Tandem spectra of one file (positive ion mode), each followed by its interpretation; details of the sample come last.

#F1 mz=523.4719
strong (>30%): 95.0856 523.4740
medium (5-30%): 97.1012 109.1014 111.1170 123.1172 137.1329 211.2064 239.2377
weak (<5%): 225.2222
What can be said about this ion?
Composition C33H63O4+; not identified further. Likely class: Glycerolipids. Elutes at 1661 s.
Annotated peaks: 523.4740 C33H63O4+ precursor; 239.2377 C16H31O+; 225.2222 C15H29O+; 211.2064 C14H27O+; 137.1329 C10H17+; 123.1172 C9H15+; 111.1170 C8H15+; 109.1014 C8H13+; 97.1012 C7H13+; 95.0856 C7H11+

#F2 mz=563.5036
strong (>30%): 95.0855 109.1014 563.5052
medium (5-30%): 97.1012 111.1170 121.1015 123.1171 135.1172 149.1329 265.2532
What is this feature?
Composition C36H67O4+; not identified further. Likely class: Glycerolipids. Elutes at 1678 s.
Annotated peaks: 563.5052 C36H67O4+ precursor; 265.2532 C18H33O+; 149.1329 C11H17+; 135.1172 C10H15+; 123.1171 C9H15+; 121.1015 C9H13+; 111.1170 C8H15+; 109.1014 C8H13+; 97.1012 C7H13+; 95.0855 C7H11+

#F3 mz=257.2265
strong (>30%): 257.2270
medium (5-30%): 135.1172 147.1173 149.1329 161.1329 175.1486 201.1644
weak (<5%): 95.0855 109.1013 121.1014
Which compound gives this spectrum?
Composition C19H29+; not identified further. Likely class: Steroids and steroid derivatives. Elutes at 1712 s.
Annotated peaks: 257.2270 C19H29+ precursor; 201.1644 C15H21+ (C4H8 lost); 175.1486 C13H19+ (C6H10 lost); 161.1329 C12H17+ (C7H12 lost); 149.1329 C11H17+; 147.1173 C11H15+; 135.1172 C10H15+; 121.1014 C9H13+; 109.1013 C8H13+; 95.0855 C7H11+

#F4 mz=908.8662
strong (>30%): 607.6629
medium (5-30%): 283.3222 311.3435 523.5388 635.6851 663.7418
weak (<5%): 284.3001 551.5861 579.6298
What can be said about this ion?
Composition C57H114NO6+; not identified further. Elutes at 1820 s.
Annotated peaks: 663.7418 C46H95O+

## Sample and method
Species: Homo sapiens
Mass spectrometer: LTQ Velos ETD
Method: LC-MS/MS lipidomics positive mode
Clinical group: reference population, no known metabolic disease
Material: blood plasma
Title: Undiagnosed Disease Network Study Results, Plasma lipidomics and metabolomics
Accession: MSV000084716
